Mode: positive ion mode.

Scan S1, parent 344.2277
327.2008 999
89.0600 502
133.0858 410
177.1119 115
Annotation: [M+NH4]+ of C14H30O8: heptaethylene glycol, OCCOCCOCCOCCOCCOCCOCCO. Likely class: Organooxygen compounds. Estimated probability 0.94. RT 1095 s.
Peaks: m/z 89.0600 C4H9O2+ (*CCOCCO); m/z 133.0858 C6H13O3+ (*CCOCCOCCO); m/z 177.1119 C8H17O4+ (*CCOCCOCCOCCO); m/z 327.2008 C14H31O8+ (loss of NH3)
Ranked candidates for C14H30O8 [M+NH4]+: heptaethylene glycol, OCCOCCOCCOCCOCCOCCOCCO, p=94%; something else, p=6%

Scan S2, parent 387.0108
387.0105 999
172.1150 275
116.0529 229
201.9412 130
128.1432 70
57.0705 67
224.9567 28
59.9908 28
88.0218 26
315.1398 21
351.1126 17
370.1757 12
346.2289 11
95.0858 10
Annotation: No annotation. RT 1108 s.

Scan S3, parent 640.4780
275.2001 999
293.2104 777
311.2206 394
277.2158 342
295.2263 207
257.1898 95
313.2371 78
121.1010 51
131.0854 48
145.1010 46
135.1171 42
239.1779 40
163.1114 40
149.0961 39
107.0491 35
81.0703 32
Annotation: Ion C36H66NO8+, likely [M+NH4]+ of C36H62O8; structure open. Estimated probability 0.93. RT 1118 s.
Peaks: m/z 121.1010 C9H13+; m/z 131.0854 C10H11+; m/z 135.1171 C10H15+; m/z 145.1010 C11H13+; m/z 163.1114 C11H15O+; m/z 257.1898 C18H25O+; m/z 275.2001 C18H27O2+; m/z 277.2158 C18H29O2+; m/z 293.2104 C18H29O3+; m/z 295.2263 C18H31O3+; m/z 311.2206 C18H31O4+; m/z 313.2371 C18H33O4+

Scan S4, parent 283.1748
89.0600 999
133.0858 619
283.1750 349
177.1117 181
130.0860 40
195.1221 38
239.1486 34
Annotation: Hexaethylene glycol, C12H26O7, [M+H]+, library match (level 2). SMILES OCCOCCOCCOCCOCCOCCO. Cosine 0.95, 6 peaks. RT 1100 s.
Peaks: m/z 89.0600 C4H9O2+ (*CCOCCO); m/z 133.0858 C6H13O3+ (*CCOCCOCCO); m/z 177.1117 C8H17O4+ (*CCOCCOCCOCCO); m/z 195.1221 C8H19O5+ (*OCCOCCOCCOCCO); m/z 239.1486 C10H23O6+ (loss of C2H4O); m/z 283.1750 precursor

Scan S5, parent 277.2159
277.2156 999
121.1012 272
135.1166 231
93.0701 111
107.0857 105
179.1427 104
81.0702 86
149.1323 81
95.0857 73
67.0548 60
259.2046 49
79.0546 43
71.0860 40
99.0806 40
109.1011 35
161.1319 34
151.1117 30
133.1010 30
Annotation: Ion formula C18H29O2+; adduct and structure open. Estimated probability 1.00. RT 1105 s.
Peaks: m/z 67.0548 C5H7+; m/z 71.0860 C5H11+; m/z 79.0546 C6H7+; m/z 81.0702 C6H9+; m/z 93.0701 C7H9+; m/z 95.0857 C7H11+; m/z 99.0806 C6H11O+; m/z 107.0857 C8H11+; m/z 109.1011 C8H13+; m/z 121.1012 C9H13+; m/z 133.1010 C10H13+; m/z 135.1166 C10H15+; m/z 149.1323 C11H17+; m/z 151.1117 C10H15O+; m/z 161.1319 C12H17+; m/z 179.1427 C12H19O+ (loss of C6H10O); m/z 259.2046 C18H27O+ (loss of H2O); m/z 277.2156 precursor

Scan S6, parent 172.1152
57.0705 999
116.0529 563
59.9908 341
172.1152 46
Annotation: Ion C9H18NS+, likely [M+H]+ of C9H17NS; structure open. Estimated probability 0.96. RT 1085 s.
Peaks: m/z 57.0705 C4H9+; m/z 59.9908 CH2NS+; m/z 116.0529 C5H10NS+ (loss of C4H8); m/z 172.1152 precursor
Ranked candidates for C9H17NS [M+H]+: 1-isothiocyanato-2,4,4-trimethylpentane, CC(CN=C=S)CC(C)(C)C, p=14%; CC(C)CCCCCN=C=S (in silico), p=7%; 1-isothiocyanatooctane, CCCCCCCCN=C=S, p=5%; something else, p=74%

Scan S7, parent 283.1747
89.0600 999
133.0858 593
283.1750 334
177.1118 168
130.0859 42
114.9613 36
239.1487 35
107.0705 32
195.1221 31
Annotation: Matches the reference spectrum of Hexaethylene glycol. Formula C12H26O7, ion [M+H]+, structure OCCOCCOCCOCCOCCOCCO. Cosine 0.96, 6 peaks. RT 1112 s.
Peaks: m/z 89.0600 C4H9O2+ (*CCOCCO); m/z 133.0858 C6H13O3+ (*CCOCCOCCO); m/z 177.1118 C8H17O4+ (*CCOCCOCCOCCO); m/z 195.1221 C8H19O5+ (*OCCOCCOCCOCCO); m/z 239.1487 C10H23O6+ (loss of C2H4O); m/z 283.1750 precursor

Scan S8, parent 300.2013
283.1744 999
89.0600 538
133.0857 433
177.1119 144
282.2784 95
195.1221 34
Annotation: [M+NH4]+ of C12H26O7: Hexaethylene glycol, OCCOCCOCCOCCOCCOCCO. Estimated probability 0.93. RT 1123 s.
Peaks: m/z 89.0600 C4H9O2+ (*CCOCCO); m/z 133.0857 C6H13O3+ (*CCOCCOCCO); m/z 283.1744 C12H27O7+ (loss of NH3)
Ranked candidates for C12H26O7 [M+NH4]+: Hexaethylene glycol, OCCOCCOCCOCCOCCOCCO, p=93%; something else, p=7%

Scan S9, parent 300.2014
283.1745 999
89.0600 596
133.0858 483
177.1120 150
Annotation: [M+NH4]+ of C12H26O7: Hexaethylene glycol, OCCOCCOCCOCCOCCOCCO. Estimated probability 0.94. RT 1098 s.
Peaks: m/z 89.0600 C4H9O2+ (*CCOCCO); m/z 133.0858 C6H13O3+ (*CCOCCOCCO); m/z 283.1745 C12H27O7+ (loss of NH3)
Ranked candidates for C12H26O7 [M+NH4]+: Hexaethylene glycol, OCCOCCOCCOCCOCCOCCO, p=94%; something else, p=6%

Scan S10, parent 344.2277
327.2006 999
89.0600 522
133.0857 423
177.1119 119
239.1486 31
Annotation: [M+NH4]+ of C14H30O8: heptaethylene glycol, OCCOCCOCCOCCOCCOCCOCCO. Estimated probability 0.94. RT 1084 s.
Peaks: m/z 89.0600 C4H9O2+ (*CCOCCO); m/z 133.0857 C6H13O3+ (*CCOCCOCCO); m/z 177.1119 C8H17O4+ (*CCOCCOCCOCCO); m/z 327.2006 C14H31O8+ (loss of NH3)
Ranked candidates for C14H30O8 [M+NH4]+: heptaethylene glycol, OCCOCCOCCOCCOCCOCCOCCO, p=94%; something else, p=6%

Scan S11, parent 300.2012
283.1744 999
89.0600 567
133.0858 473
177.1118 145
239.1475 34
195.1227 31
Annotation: [M+NH4]+ of C12H26O7: Hexaethylene glycol, OCCOCCOCCOCCOCCOCCO. Likely class: Organooxygen compounds. Estimated probability 0.94. RT 1110 s.
Peaks: m/z 89.0600 C4H9O2+ (*CCOCCO); m/z 133.0858 C6H13O3+ (*CCOCCOCCO); m/z 283.1744 C12H27O7+ (loss of NH3)
Ranked candidates for C12H26O7 [M+NH4]+: Hexaethylene glycol, OCCOCCOCCOCCOCCOCCO, p=94%; something else, p=6%

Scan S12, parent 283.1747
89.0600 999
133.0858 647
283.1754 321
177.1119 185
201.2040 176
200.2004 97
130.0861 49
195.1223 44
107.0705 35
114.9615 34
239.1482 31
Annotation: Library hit: Hexaethylene glycol; C12H26O7; [M+H]+; OCCOCCOCCOCCOCCOCCO. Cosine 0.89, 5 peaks. RT 1089 s.
Peaks: m/z 89.0600 C4H9O2+ (*CCOCCO); m/z 133.0858 C6H13O3+ (*CCOCCOCCO); m/z 177.1119 C8H17O4+ (*CCOCCOCCOCCO); m/z 195.1223 C8H19O5+ (*OCCOCCOCCOCCO); m/z 239.1482 C10H23O6+ (loss of C2H4O); m/z 283.1754 precursor

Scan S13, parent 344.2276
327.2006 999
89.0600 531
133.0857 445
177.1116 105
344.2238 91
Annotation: [M+NH4]+ of C14H30O8: heptaethylene glycol, OCCOCCOCCOCCOCCOCCOCCO. Estimated probability 0.95. RT 1106 s.
Peaks: m/z 89.0600 C4H9O2+ (*CCOCCO); m/z 133.0857 C6H13O3+ (*CCOCCOCCO); m/z 177.1116 C8H17O4+ (*CCOCCOCCOCCO); m/z 327.2006 C14H31O8+ (loss of NH3); m/z 344.2238 precursor
Ranked candidates for C14H30O8 [M+NH4]+: heptaethylene glycol, OCCOCCOCCOCCOCCOCCOCCO, p=95%; something else, p=5%

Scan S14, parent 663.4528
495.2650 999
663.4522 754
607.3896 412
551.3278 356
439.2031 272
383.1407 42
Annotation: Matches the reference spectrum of Tris(2,4-di-tert-butylphenyl)phosphate. Formula C42H63O4P, ion [M+H]+, structure CC(C)(C)c1ccc(OP(=O)(Oc2ccc(C(C)(C)C)cc2C(C)(C)C)Oc2ccc(C(C)(C)C)cc2C(C)(C)C)c(C(C)(C)C)c1. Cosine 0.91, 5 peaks. RT 1104 s.
Peaks: m/z 383.1407 C22H24O4P+; m/z 439.2031 C26H32O4P+; m/z 495.2650 C30H40O4P+; m/z 551.3278 C34H48O4P+; m/z 607.3896 C38H56O4P+ (loss of C4H8); m/z 663.4522 precursor

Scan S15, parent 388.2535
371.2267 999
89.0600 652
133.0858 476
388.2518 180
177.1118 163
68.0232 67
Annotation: [M+NH4]+ of C16H34O9: Octaethylene glycol, OCCOCCOCCOCCOCCOCCOCCOCCO. Estimated probability 0.92. RT 1079 s.
Peaks: m/z 89.0600 C4H9O2+ (*CCOCCO); m/z 133.0858 C6H13O3+ (*CCOCCOCCO); m/z 177.1118 C8H17O4+ (*CCOCCOCCOCCO); m/z 371.2267 C16H35O9+ (loss of NH3); m/z 388.2518 precursor
Ranked candidates for C16H34O9 [M+NH4]+: Octaethylene glycol, OCCOCCOCCOCCOCCOCCOCCOCCO, p=92%; something else, p=8%

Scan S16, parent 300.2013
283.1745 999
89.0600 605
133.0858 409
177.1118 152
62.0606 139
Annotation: [M+NH4]+ of C12H26O7: Hexaethylene glycol, OCCOCCOCCOCCOCCOCCO. Estimated probability 0.93. RT 1086 s.
Peaks: m/z 89.0600 C4H9O2+ (*CCOCCO); m/z 133.0858 C6H13O3+ (*CCOCCOCCO); m/z 283.1745 C12H27O7+ (loss of NH3)
Ranked candidates for C12H26O7 [M+NH4]+: Hexaethylene glycol, OCCOCCOCCOCCOCCOCCO, p=93%; something else, p=7%

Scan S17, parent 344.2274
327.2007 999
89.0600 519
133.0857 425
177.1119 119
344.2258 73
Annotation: [M+NH4]+ of C14H30O8: heptaethylene glycol, OCCOCCOCCOCCOCCOCCOCCO. Likely class: Organooxygen compounds. Estimated probability 0.94. RT 1117 s.
Peaks: m/z 89.0600 C4H9O2+ (*CCOCCO); m/z 133.0857 C6H13O3+ (*CCOCCOCCO); m/z 177.1119 C8H17O4+ (*CCOCCOCCOCCO); m/z 327.2007 C14H31O8+ (loss of NH3); m/z 344.2258 precursor
Ranked candidates for C14H30O8 [M+NH4]+: heptaethylene glycol, OCCOCCOCCOCCOCCOCCOCCO, p=94%; something else, p=6%

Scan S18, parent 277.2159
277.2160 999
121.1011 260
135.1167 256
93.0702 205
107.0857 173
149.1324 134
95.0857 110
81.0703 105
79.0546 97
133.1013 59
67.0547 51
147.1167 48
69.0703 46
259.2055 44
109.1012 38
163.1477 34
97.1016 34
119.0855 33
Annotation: Ion formula C18H29O2+; adduct and structure open. Estimated probability 1.00. RT 1084 s.
Peaks: m/z 67.0547 C5H7+; m/z 69.0703 C5H9+; m/z 79.0546 C6H7+; m/z 81.0703 C6H9+; m/z 93.0702 C7H9+; m/z 95.0857 C7H11+; m/z 97.1016 C7H13+; m/z 107.0857 C8H11+; m/z 109.1012 C8H13+; m/z 119.0855 C9H11+; m/z 121.1011 C9H13+; m/z 133.1013 C10H13+; m/z 135.1167 C10H15+; m/z 147.1167 C11H15+; m/z 149.1324 C11H17+; m/z 163.1477 C12H19+; m/z 259.2055 C18H27O+ (loss of H2O); m/z 277.2160 precursor

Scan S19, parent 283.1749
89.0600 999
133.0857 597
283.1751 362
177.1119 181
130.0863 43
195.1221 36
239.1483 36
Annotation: Level 2: Hexaethylene glycol | C12H26O7 | [M+H]+ | OCCOCCOCCOCCOCCOCCO. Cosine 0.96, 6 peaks. RT 1125 s.
Peaks: m/z 89.0600 C4H9O2+ (*CCOCCO); m/z 133.0857 C6H13O3+ (*CCOCCOCCO); m/z 177.1119 C8H17O4+ (*CCOCCOCCOCCO); m/z 195.1221 C8H19O5+ (*OCCOCCOCCOCCO); m/z 239.1483 C10H23O6+ (loss of C2H4O); m/z 283.1751 precursor

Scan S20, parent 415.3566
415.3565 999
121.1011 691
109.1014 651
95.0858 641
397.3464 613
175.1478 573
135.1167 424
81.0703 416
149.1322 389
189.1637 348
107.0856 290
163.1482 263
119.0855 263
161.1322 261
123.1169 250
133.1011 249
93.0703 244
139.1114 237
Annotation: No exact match. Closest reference: 24(S)-hydroxycholesterol, CC(C)C(O)CCC(C)C1CCC2C3CC=C4CC(O)CCC4(C)C3CCC12C ([M+H-H2O]+ 385.3465), shifted by +30.0106 (+CH2O). 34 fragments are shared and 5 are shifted. Ion formula C28H47O2+. The scaffold is a hypothesis. RT 1115 s.
Peaks: m/z 81.0703 C6H9+; m/z 93.0703 C7H9+; m/z 95.0858 C7H11+; m/z 107.0856 C8H11+; m/z 109.1014 C8H13+; m/z 119.0855 C9H11+; m/z 121.1011 C9H13+; m/z 123.1169 C9H15+; m/z 133.1011 C10H13+; m/z 135.1167 C10H15+; m/z 139.1114 C9H15O+; m/z 149.1322 C11H17+; m/z 161.1322 C12H17+; m/z 163.1482 C12H19+; m/z 175.1478 C13H19+; m/z 189.1637 C14H21+; m/z 397.3464 C28H45O+ (loss of H2O); m/z 415.3565 precursor

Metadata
Species: Solanum swartzianum
Mass spectrometer: Q Exactive Plus
Preparation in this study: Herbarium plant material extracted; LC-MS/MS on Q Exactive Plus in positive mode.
Method: positive mode, Q Exactive Plus
Material: herbarium plant specimen
Data set: RFA Herbarium Solanum samples 2018
Keywords: Solanum, Herbarium
